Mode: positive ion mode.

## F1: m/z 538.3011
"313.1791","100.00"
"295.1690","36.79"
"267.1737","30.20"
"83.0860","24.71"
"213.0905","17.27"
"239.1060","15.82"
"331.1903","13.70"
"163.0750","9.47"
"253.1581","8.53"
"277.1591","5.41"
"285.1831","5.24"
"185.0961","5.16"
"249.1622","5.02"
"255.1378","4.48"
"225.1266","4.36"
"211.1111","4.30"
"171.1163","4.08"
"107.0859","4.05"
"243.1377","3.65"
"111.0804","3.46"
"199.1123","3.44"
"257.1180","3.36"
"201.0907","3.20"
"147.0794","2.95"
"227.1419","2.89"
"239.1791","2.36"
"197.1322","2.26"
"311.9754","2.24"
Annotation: Ion C28H44NO9+, likely [M+NH4]+ of C28H40O9; structure open. Likely class: Prenol lipids. Elutes at 323 s.
Annotated peaks: 83.0860: C6H11+ | 107.0859: C8H11+ | 163.0750: C10H11O2+ | 171.1163: C13H15+ | 185.0961: C13H13O+ | 211.1111: C15H15O+ | 213.0905: C14H13O2+ | 225.1266: C16H17O+ | 239.1060: C16H15O2+ | 253.1581: C18H21O+ | 255.1378: C17H19O2+ | 267.1737: C19H23O+ | 277.1591: C20H21O+ | 295.1690: C20H23O2+ | 313.1791: C20H25O3+ | 331.1903: C20H27O4+

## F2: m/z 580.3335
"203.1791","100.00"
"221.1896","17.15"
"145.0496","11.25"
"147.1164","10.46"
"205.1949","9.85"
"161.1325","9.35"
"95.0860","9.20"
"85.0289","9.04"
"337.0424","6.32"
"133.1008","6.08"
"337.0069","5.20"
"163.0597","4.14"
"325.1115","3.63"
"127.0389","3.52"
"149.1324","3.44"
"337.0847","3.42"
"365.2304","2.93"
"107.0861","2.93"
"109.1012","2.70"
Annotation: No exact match. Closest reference: Lyciumoside I, C=CC(C)(CCC=C(C)CCC=C(C)CCC=C(C)COC1OC(CO)C(O)C(O)C1O)OC1OC(CO)C(O)C(O)C1O ([M+NH4]+ 648.3954), shifted by -68.0626 (-C5H8). (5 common, 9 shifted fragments) That gives C27H46O12 ([M+NH4]+). Treat the relationship as a lead only. Elutes at 326 s.
Annotated peaks: 95.0860: C7H11+ | 107.0861: C8H11+ | 109.1012: C8H13+ | 133.1008: C10H13+ | 145.0496: C6H9O4+ | 147.1164: C11H15+ | 149.1324: C11H17+ | 161.1325: C12H17+ | 163.0597: C6H11O5+ | 203.1791: C15H23+ | 205.1949: C15H25+ | 221.1896: C15H25O+

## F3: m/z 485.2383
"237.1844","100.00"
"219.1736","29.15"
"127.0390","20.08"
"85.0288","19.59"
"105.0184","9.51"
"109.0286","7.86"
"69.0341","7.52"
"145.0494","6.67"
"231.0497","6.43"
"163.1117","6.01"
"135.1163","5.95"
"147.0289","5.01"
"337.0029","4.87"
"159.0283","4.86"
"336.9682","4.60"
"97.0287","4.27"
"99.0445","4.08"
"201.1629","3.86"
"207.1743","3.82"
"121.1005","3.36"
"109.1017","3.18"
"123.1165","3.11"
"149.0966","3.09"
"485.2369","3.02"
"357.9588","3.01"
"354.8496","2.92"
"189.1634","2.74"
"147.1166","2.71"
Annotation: Ion C24H37O10+, likely [M+H]+ of C24H36O10; structure open. Likely class: Prenol lipids. Elutes at 328 s.
Annotated peaks: 69.0341: C4H5O+ | 85.0288: C4H5O2+ | 97.0287: C5H5O2+ | 99.0445: C5H7O2+ | 105.0184: C3H5O4+ | 109.0286: C6H5O2+ | 127.0390: C6H7O3+ | 135.1163: C10H15+ | 145.0494: C6H9O4+ | 147.0289: C5H7O5+ | 159.0283: C6H7O5+ | 163.1117: C11H15O+ | 219.1736: C15H23O+ | 231.0497: C9H11O7+ | 237.1844: C15H25O2+ | 485.2369: precursor

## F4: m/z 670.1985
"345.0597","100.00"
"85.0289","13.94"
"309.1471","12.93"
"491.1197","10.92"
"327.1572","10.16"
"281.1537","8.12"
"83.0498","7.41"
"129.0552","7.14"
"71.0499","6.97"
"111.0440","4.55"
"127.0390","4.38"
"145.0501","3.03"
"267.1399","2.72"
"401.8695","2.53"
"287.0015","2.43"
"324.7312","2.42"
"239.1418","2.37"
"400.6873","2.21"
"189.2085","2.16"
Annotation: Ion C29H36NO17+, likely [M+NH4]+ of C29H32O17; structure open. Elutes at 331 s.
Annotated peaks: 71.0499: C4H7O+ | 83.0498: C5H7O+ | 85.0289: C4H5O2+ | 111.0440: C6H7O2+ | 127.0390: C6H7O3+ | 129.0552: C6H9O3+ | 281.1537: C19H21O2+ | 345.0597: C17H13O8+ | 491.1197: C23H23O12+

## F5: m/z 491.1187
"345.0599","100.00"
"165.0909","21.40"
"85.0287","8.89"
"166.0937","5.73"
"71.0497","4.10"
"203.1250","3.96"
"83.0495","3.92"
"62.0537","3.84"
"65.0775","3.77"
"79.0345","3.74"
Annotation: Ion formula C23H23O12+; adduct and structure open. Elutes at 332 s.
Annotated peaks: 71.0497: C4H7O+ | 85.0287: C4H5O2+ | 165.0909: C10H13O2+ | 345.0599: C17H13O8+
Structure candidates for C23H22O12 [M+H]+, most likely first: 0.06 COc1c(-c2ccc(OC3OC(C)C(O)C(O)C3O)c(O)c2)oc2cc3c(c(O)c2c1=O)OCO3 | 0.05 COc1cc2c(=O)oc3c(OC)c(OC4OC(C)C(O)C(O)C4O)cc4c(=O)oc(c1OC)c2c34 (in silico) | 0.89 none of these

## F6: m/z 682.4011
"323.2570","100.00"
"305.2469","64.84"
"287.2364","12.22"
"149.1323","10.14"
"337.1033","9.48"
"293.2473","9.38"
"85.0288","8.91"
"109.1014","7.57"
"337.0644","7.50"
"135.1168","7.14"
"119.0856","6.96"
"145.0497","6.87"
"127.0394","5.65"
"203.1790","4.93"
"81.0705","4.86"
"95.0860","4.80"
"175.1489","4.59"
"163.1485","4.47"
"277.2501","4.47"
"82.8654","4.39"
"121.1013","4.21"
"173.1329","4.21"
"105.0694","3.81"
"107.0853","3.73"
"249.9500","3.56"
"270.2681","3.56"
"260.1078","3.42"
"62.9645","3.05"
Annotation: Ion C32H60NO14+, likely [M+NH4]+ of C32H56O14; structure open. Elutes at 341 s.
Annotated peaks: 81.0705: C6H9+ | 85.0288: C4H5O2+ | 95.0860: C7H11+ | 109.1014: C8H13+ | 119.0856: C9H11+ | 121.1013: C9H13+ | 127.0394: C6H7O3+ | 135.1168: C10H15+ | 145.0497: C6H9O4+ | 149.1323: C11H17+ | 163.1485: C12H19+ | 173.1329: C13H17+ | 175.1489: C13H19+ | 203.1790: C15H23+ | 287.2364: C20H31O+ | 293.2473: C19H33O2+ | 305.2469: C20H33O2+ | 323.2570: C20H35O3+

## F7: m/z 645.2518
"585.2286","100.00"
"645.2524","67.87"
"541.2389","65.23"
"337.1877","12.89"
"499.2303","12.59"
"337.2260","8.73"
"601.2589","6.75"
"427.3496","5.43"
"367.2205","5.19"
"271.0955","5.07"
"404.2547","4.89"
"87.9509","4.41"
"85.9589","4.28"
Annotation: Ion C31H42NaO13+, likely [M+Na]+ of C31H42O13; structure open. Elutes at 374 s.
Annotated peaks: 271.0955: C16H15O4+ | 499.2303: C26H36NaO8+ | 541.2389: C28H38NaO9+ | 585.2286: C29H38NaO11+ loss of C2H4O2 | 645.2524: precursor

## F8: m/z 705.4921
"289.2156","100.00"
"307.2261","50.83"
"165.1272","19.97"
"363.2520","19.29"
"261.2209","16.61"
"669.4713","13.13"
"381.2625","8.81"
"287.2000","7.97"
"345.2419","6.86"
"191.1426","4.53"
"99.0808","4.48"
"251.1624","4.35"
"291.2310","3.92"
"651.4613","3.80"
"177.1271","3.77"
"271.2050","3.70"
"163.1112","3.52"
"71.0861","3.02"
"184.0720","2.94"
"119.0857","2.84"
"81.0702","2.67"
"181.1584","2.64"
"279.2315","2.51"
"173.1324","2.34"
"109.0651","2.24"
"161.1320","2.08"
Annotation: Formula only (level 4): C41H68O9, [M+H]+. Elutes at 475 s.
Annotated peaks: 99.0808: C6H11O+ | 165.1272: C11H17O+ | 191.1426: C13H19O+ | 261.2209: C18H29O+ | 287.2000: C19H27O2+ | 289.2156: C19H29O2+ | 307.2261: C19H31O3+ | 345.2419: C22H33O3+ | 363.2520: C22H35O4+ | 381.2625: C22H37O5+ | 669.4713: C41H65O7+ loss of 2 H2O

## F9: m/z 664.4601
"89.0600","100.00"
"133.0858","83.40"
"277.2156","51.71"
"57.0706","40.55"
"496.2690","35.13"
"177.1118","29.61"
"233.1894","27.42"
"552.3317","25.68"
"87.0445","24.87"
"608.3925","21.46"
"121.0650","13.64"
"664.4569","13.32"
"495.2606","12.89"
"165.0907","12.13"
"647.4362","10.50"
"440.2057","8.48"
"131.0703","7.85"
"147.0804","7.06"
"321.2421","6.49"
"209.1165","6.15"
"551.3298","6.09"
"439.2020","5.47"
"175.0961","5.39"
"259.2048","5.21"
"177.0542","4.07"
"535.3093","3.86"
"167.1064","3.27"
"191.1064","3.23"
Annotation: Ion C34H66NO11+, likely [M+NH4]+ of C34H62O11; structure open. Elutes at 487 s.
Annotated peaks: 57.0706: C4H9+ | 87.0445: C4H7O2+ | 89.0600: C4H9O2+ | 121.0650: C8H9O+ | 131.0703: C6H11O3+ | 133.0858: C6H13O3+ | 147.0804: C10H11O+ | 165.0907: C10H13O2+ | 175.0961: C8H15O4+ | 177.0542: C10H9O3+ | 177.1118: C8H17O4+ | 209.1165: C12H17O3+ | 233.1894: C16H25O+ | 259.2048: C18H27O+ | 277.2156: C18H29O2+ | 321.2421: C20H33O3+ | 647.4362: C34H63O11+ loss of NH3 | 664.4569: precursor
Structure candidates for C34H62O11 [M+NH4]+, most likely first: 0.48 Oxtoxynol-10, CC(C)(C)CC(C)(C)c1ccc(OCCOCCOCCOCCOCCOCCOCCOCCOCCOCCO)cc1 | 0.10 CCCCCCCCc1ccc(OCCOCCOCCOCCOCCOCCOCCOCCOCCOCCO)cc1 | 0.42 none of these

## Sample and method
Source: Euphorbia jansenvillensis
Acquired on: Orbitrap Fusion
Sample: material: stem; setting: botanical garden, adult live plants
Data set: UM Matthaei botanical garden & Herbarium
